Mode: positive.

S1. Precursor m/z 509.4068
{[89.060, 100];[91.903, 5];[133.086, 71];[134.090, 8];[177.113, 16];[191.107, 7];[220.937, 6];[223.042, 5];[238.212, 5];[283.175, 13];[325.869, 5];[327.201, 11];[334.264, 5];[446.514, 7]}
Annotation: C27H57O8+; most likely C27H56O8 as [M+H]+. No structure assigned. It comes off at 6.2 min.
Peaks: 191.107 C12H15O2+ | 283.175 C12H27O7+ | 327.201 C14H31O8+
Chance of each structure for C27H56O8 [M+H]+: CCCCCCCCCCCCCOCCOCCOCCOCCOCCOCCOCCO 0.17 | CCCCCCCCCCCC(C)OCCOCCOCCOCCOCCOCCOCCO (in silico) 0.08 | CC(C)CCCCCCCCCCOCCOCCOCCOCCOCCOCCOCCO 0.04 | something else 0.71

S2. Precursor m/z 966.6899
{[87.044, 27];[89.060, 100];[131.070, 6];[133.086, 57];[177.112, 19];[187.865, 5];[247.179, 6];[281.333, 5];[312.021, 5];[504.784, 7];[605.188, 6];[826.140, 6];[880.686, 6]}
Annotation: C47H100NO18+; most likely C47H96O18 as [M+NH4]+. No structure assigned. It comes off at 5.8 min.
Peaks: 87.044 C4H7O2+ | 89.060 C4H9O2+ | 131.070 C6H11O3+ | 133.086 C6H13O3+ | 177.112 C8H17O4+ | 312.021 C8H10NO12+
Chance of each structure for C47H96O18 [M+NH4]+: CCCCCCCCCCCCCOCCOCCOCCOCCOCCOCCOCCOCCOCCOCCOCCOCCOCCOCCOCCOCCOCCO 0.30 | CC(C)CCCCCCCCCCOCCOCCOCCOCCOCCOCCOCCOCCOCCOCCOCCOCCOCCOCCOCCOCCOCCO 0.11 | something else 0.59

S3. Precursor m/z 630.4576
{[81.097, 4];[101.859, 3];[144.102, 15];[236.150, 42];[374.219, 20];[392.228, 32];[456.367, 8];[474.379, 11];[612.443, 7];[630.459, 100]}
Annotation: Level 4: C34H63NO9 | [M+H]+. It comes off at 5.9 min.
Peaks: 144.102 C7H14NO2+ | 236.150 C10H22NO5+ | 374.219 C18H32NO7+ | 392.228 C18H34NO8+ | 474.379 C26H52NO6+ | 630.459 C34H64NO9+ precursor

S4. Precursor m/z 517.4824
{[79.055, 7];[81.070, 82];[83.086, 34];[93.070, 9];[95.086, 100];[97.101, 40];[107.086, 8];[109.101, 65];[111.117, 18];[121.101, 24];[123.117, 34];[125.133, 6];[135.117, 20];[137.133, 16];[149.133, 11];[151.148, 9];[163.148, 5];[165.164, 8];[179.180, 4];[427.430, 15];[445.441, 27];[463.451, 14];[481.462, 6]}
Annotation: C31H65O5+; most likely C31H64O5 as [M+H]+. No structure assigned. Class: Fatty Acyls. It comes off at 5.8 min.
Peaks: 79.055 C6H7+ | 81.070 C6H9+ | 83.086 C6H11+ | 93.070 C7H9+ | 95.086 C7H11+ | 97.101 C7H13+ | 107.086 C8H11+ | 109.101 C8H13+ | 111.117 C8H15+ | 121.101 C9H13+ | 123.117 C9H15+ | 125.133 C9H17+ | 135.117 C10H15+ | 137.133 C10H17+ | 149.133 C11H17+ | 151.148 C11H19+ | 163.148 C12H19+ | 165.164 C12H21+ | 179.180 C13H23+ | 427.430 C31H55+ loss of H10O5 | 445.441 C31H57O+ loss of H8O4 | 463.451 C31H59O2+ loss of 3 H2O | 481.462 C31H61O3+ loss of 2 H2O

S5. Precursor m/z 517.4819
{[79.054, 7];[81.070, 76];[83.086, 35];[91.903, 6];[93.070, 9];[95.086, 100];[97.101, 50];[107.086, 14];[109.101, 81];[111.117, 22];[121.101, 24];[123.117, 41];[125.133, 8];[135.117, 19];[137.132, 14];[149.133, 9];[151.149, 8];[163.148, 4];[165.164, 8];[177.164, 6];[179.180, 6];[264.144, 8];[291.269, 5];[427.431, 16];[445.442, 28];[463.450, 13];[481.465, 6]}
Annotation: C31H65O5+; most likely C31H64O5 as [M+H]+. No structure assigned. Class: Fatty Acyls. It comes off at 6.1 min.
Peaks: 79.054 C6H7+ | 81.070 C6H9+ | 83.086 C6H11+ | 93.070 C7H9+ | 95.086 C7H11+ | 97.101 C7H13+ | 107.086 C8H11+ | 109.101 C8H13+ | 111.117 C8H15+ | 121.101 C9H13+ | 123.117 C9H15+ | 125.133 C9H17+ | 135.117 C10H15+ | 137.132 C10H17+ | 149.133 C11H17+ | 151.149 C11H19+ | 163.148 C12H19+ | 165.164 C12H21+ | 177.164 C13H21+ | 179.180 C13H23+ | 427.431 C31H55+ loss of H10O5 | 445.442 C31H57O+ loss of H8O4 | 463.450 C31H59O2+ loss of 3 H2O

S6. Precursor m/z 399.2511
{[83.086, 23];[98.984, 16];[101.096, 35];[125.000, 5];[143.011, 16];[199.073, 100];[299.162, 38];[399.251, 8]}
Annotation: Putatively Tri(butoxyethyl)phosphate (C18H39O7P, [M+H]+): CCCCOCCOP(=O)(OCCOCCCC)OCCOCCCC. Class: Organic acids and derivatives > Organic phosphoric acids and derivatives. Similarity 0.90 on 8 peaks. It comes off at 5.2 min.
Peaks: 83.086 C6H11+ | 98.984 H4O4P+ | 101.096 C6H13O+ (piece *CCOCCCC) | 125.000 C2H6O4P+ | 143.011 C2H8O5P+ | 199.073 C6H16O5P+ | 299.162 C12H28O6P+ (piece *OP(=O)(OCCOCCCC)OCCOCCCC) | 399.251 C18H40O7P+ precursor

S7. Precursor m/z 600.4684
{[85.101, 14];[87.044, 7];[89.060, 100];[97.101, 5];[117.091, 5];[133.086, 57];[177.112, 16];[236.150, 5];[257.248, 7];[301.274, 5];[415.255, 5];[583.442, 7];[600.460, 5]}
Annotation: C30H66NO10+; most likely C30H62O10 as [M+NH4]+. No structure assigned. Class: Organooxygen compounds. It comes off at 5.7 min.
Peaks: 85.101 C6H13+ | 87.044 C4H7O2+ | 89.060 C4H9O2+ | 97.101 C7H13+ | 117.091 C6H13O2+ | 133.086 C6H13O3+ | 177.112 C8H17O4+ | 236.150 C10H22NO5+ | 257.248 C16H33O2+ | 301.274 C18H37O3+ | 415.255 C18H39O10+ | 583.442 C30H63O10+ loss of NH3
Chance of each structure for C30H62O10 [M+NH4]+: CCCCCCCCCCOCC(C)OCC(C)OCCOCCOCCOCCOCCOCCOCCO 0.51 | Polidocanol, CCCCCCCCCCCCOCCOCCOCCOCCOCCOCCOCCOCCOCCO 0.03 | something else 0.46

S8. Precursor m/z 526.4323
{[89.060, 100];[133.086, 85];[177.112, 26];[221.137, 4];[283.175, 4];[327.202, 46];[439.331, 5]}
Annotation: C27H60NO8+; most likely C27H56O8 as [M+NH4]+. No structure assigned. Class: Organooxygen compounds. It comes off at 6.2 min.
Peaks: 283.175 C12H27O7+ | 327.202 C14H31O8+
Chance of each structure for C27H56O8 [M+NH4]+: CCCCCCCCCCCCCOCCOCCOCCOCCOCCOCCOCCO 0.19 | CCCCCCCCCCCC(C)OCCOCCOCCOCCOCCOCCOCCO (in silico) 0.10 | something else 0.71

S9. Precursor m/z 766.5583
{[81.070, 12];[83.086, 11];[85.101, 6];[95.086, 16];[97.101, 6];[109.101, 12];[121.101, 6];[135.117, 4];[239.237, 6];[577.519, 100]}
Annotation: phosphatidylglycerol (or its isomer BMP); PG 34:1; C40H77O10P; [M+NH4]+. It comes off at 6.3 min.
Peaks: 81.070 C6H9+ | 83.086 C6H11+ | 85.101 C6H13+ | 95.086 C7H11+ | 97.101 C7H13+ | 109.101 C8H13+ | 121.101 C9H13+ | 135.117 C10H15+ | 239.237 C16H31O+ | 577.519 C37H69O4+

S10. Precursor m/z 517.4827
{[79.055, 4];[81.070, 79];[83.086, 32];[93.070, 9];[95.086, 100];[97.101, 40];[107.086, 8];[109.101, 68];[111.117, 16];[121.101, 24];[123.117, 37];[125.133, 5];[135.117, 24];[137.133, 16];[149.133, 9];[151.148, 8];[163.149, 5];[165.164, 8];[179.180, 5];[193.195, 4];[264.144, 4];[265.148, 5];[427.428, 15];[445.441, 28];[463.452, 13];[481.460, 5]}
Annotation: C31H65O5+; most likely C31H64O5 as [M+H]+. No structure assigned. Class: Fatty Acyls. It comes off at 6.0 min.
Peaks: 79.055 C6H7+ | 81.070 C6H9+ | 83.086 C6H11+ | 93.070 C7H9+ | 95.086 C7H11+ | 97.101 C7H13+ | 107.086 C8H11+ | 109.101 C8H13+ | 111.117 C8H15+ | 121.101 C9H13+ | 123.117 C9H15+ | 125.133 C9H17+ | 135.117 C10H15+ | 137.133 C10H17+ | 149.133 C11H17+ | 151.148 C11H19+ | 163.149 C12H19+ | 165.164 C12H21+ | 179.180 C13H23+ | 193.195 C14H25+ | 445.441 C31H57O+ loss of H8O4 | 463.452 C31H59O2+ loss of 3 H2O | 481.460 C31H61O3+ loss of 2 H2O

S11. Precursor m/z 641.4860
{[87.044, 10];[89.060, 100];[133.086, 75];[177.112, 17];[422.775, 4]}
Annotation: C33H69O11+; most likely C33H68O11 as [M+H]+. No structure assigned. Class: Organooxygen compounds. It comes off at 6.0 min.
Peaks: 87.044 C4H7O2+ | 89.060 C4H9O2+ | 133.086 C6H13O3+ | 177.112 C8H17O4+
Chance of each structure for C33H68O11 [M+H]+: C13-Alcohol-10-ethoxylate, CCCCCCCCCCCCCOCCOCCOCCOCCOCCOCCOCCOCCOCCOCCO 0.30 | CCCCCCCCCCCC(C)OCCOCCOCCOCCOCCOCCOCCOCCOCCOCCO 0.06 | something else 0.64

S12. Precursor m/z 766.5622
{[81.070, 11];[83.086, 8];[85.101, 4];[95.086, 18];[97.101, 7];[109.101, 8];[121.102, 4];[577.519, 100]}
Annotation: phosphatidylglycerol (or its isomer BMP); PG 34:1; C40H77O10P; [M+NH4]+. It comes off at 6.0 min.
Peaks: 81.070 C6H9+ | 83.086 C6H11+ | 85.101 C6H13+ | 95.086 C7H11+ | 97.101 C7H13+ | 109.101 C8H13+ | 121.102 C9H13+ | 577.519 C37H69O4+

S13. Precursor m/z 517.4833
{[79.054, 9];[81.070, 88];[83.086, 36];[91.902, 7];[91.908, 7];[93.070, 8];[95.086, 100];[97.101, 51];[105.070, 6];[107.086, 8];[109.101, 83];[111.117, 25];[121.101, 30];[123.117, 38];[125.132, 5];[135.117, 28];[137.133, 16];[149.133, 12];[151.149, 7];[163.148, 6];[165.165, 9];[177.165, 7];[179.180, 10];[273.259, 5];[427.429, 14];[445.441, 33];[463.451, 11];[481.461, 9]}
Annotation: C31H65O5+; most likely C31H64O5 as [M+H]+. No structure assigned. Class: Fatty Acyls. It comes off at 6.2 min.
Peaks: 79.054 C6H7+ | 81.070 C6H9+ | 83.086 C6H11+ | 93.070 C7H9+ | 95.086 C7H11+ | 97.101 C7H13+ | 105.070 C8H9+ | 107.086 C8H11+ | 109.101 C8H13+ | 111.117 C8H15+ | 121.101 C9H13+ | 123.117 C9H15+ | 125.132 C9H17+ | 135.117 C10H15+ | 137.133 C10H17+ | 149.133 C11H17+ | 151.149 C11H19+ | 163.148 C12H19+ | 165.165 C12H21+ | 177.165 C13H21+ | 179.180 C13H23+ | 273.259 C20H33+ | 427.429 C31H55+ loss of H10O5 | 445.441 C31H57O+ loss of H8O4 | 463.451 C31H59O2+ loss of 3 H2O | 481.461 C31H61O3+ loss of 2 H2O

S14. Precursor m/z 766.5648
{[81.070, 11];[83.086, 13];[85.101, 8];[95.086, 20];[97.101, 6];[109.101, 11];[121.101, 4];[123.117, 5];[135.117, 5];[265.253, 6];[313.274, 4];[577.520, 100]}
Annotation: C40H81NO10P+; most likely C40H77O10P as [M+NH4]+. No structure assigned. It comes off at 6.1 min.
Peaks: 81.070 C6H9+ | 83.086 C6H11+ | 85.101 C6H13+ | 95.086 C7H11+ | 97.101 C7H13+ | 109.101 C8H13+ | 121.101 C9H13+ | 123.117 C9H15+ | 135.117 C10H15+ | 265.253 C18H33O+ | 313.274 C19H37O3+ | 577.520 C37H69O4+

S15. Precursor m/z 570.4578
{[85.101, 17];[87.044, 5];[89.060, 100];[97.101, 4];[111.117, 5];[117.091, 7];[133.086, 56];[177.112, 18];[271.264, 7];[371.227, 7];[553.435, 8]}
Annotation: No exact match. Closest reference: Polidocanol, CCCCCCCCCCCCOCCOCCOCCOCCOCCOCCOCCOCCOCCO ([M+NH4]+ 600.4681), shifted by -30.0106 (-CH2O). (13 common, 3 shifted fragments) Likely C29H60O9, observed as [M+NH4]+. The link is tentative. It comes off at 6.2 min.
Peaks: 85.101 C6H13+ | 87.044 C4H7O2+ | 89.060 C4H9O2+ | 97.101 C7H13+ | 111.117 C8H15+ | 117.091 C6H13O2+ | 133.086 C6H13O3+ | 177.112 C8H17O4+ | 271.264 C17H35O2+ | 371.227 C16H35O9+

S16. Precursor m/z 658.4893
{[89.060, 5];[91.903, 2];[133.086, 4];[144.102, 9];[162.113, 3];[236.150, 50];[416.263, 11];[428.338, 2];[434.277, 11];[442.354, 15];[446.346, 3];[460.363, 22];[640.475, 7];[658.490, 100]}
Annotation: Formula C36H67NO9 ([M+H]+), rings plus double bonds: 4. No structure assigned. It comes off at 6.2 min.
Peaks: 144.102 C7H14NO2+ | 162.113 C7H16NO3+ | 236.150 C10H22NO5+ | 416.263 C21H38NO7+ | 428.338 C24H46NO5+ | 434.277 C21H40NO8+ | 442.354 C25H48NO5+ | 446.346 C24H48NO6+ | 460.363 C25H50NO6+ | 658.490 C36H68NO9+ precursor

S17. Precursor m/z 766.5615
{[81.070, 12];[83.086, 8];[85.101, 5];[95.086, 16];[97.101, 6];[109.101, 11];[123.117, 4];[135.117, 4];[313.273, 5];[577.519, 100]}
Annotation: phosphatidylglycerol (or its isomer BMP); PG 34:1; C40H77O10P; [M+NH4]+. It comes off at 6.2 min.
Peaks: 81.070 C6H9+ | 83.086 C6H11+ | 85.101 C6H13+ | 95.086 C7H11+ | 97.101 C7H13+ | 109.101 C8H13+ | 123.117 C9H15+ | 135.117 C10H15+ | 313.273 C19H37O3+ | 577.519 C37H69O4+

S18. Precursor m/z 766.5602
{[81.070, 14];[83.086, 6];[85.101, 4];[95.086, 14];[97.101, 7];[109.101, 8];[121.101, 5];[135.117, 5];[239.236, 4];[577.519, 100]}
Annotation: Level 3: PG 34:1 | C40H77O10P | [M+NH4]+. It comes off at 6.0 min.
Peaks: 81.070 C6H9+ | 83.086 C6H11+ | 85.101 C6H13+ | 95.086 C7H11+ | 97.101 C7H13+ | 109.101 C8H13+ | 121.101 C9H13+ | 135.117 C10H15+ | 239.236 C16H31O+ | 577.519 C37H69O4+

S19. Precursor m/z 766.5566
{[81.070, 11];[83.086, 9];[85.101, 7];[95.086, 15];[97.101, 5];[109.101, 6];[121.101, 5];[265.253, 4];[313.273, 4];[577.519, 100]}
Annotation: Lipid: PG 34:1 (C40H77O10P, [M+NH4]+). Only the total of carbons and double bonds is known. It comes off at 5.9 min.
Peaks: 81.070 C6H9+ | 83.086 C6H11+ | 85.101 C6H13+ | 95.086 C7H11+ | 97.101 C7H13+ | 109.101 C8H13+ | 121.101 C9H13+ | 265.253 C18H33O+ | 313.273 C19H37O3+ | 577.519 C37H69O4+

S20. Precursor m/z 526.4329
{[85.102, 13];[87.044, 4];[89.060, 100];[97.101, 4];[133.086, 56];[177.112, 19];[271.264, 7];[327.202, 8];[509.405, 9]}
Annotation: C27H60NO8+; most likely C27H56O8 as [M+NH4]+. No structure assigned. Class: Organooxygen compounds. It comes off at 6.3 min.
Peaks: 85.102 C6H13+ | 87.044 C4H7O2+ | 97.101 C7H13+ | 271.264 C17H35O2+ | 327.202 C14H31O8+ | 509.405 C27H57O8+ loss of NH3
Chance of each structure for C27H56O8 [M+NH4]+: CCCCCCCCCCCCCOCCOCCOCCOCCOCCOCCOCCO 0.19 | CCCCCCCCCCCC(C)OCCOCCOCCOCCOCCOCCOCCO (in silico) 0.10 | something else 0.71

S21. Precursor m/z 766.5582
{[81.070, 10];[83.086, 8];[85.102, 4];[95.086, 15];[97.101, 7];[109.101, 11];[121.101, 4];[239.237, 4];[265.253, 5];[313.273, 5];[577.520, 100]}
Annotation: Level 3: PG 34:1 | C40H77O10P | [M+NH4]+. It comes off at 6.1 min.
Peaks: 81.070 C6H9+ | 83.086 C6H11+ | 85.102 C6H13+ | 95.086 C7H11+ | 97.101 C7H13+ | 109.101 C8H13+ | 121.101 C9H13+ | 239.237 C16H31O+ | 265.253 C18H33O+ | 577.520 C37H69O4+

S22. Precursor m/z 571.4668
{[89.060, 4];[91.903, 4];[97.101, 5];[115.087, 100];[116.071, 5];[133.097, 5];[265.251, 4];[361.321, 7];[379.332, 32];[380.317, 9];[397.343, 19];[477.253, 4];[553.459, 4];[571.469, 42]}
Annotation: C32H63N2O6+; most likely C32H62N2O6 as [M+H]+. No structure assigned. It comes off at 5.7 min.
Peaks: 97.101 C7H13+ | 115.087 C5H11N2O+ | 116.071 C5H10NO2+ | 133.097 C5H13N2O2+ | 379.332 C23H43N2O2+ | 380.317 C23H42NO3+ | 397.343 C23H45N2O3+ | 553.459 C32H61N2O5+ loss of H2O | 571.469 C32H63N2O6+ precursor

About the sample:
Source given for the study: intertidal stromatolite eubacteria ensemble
MS platform: Q Exactive
Preparation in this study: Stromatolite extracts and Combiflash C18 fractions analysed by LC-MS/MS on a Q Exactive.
This injection: setting: intertidal pool
Project: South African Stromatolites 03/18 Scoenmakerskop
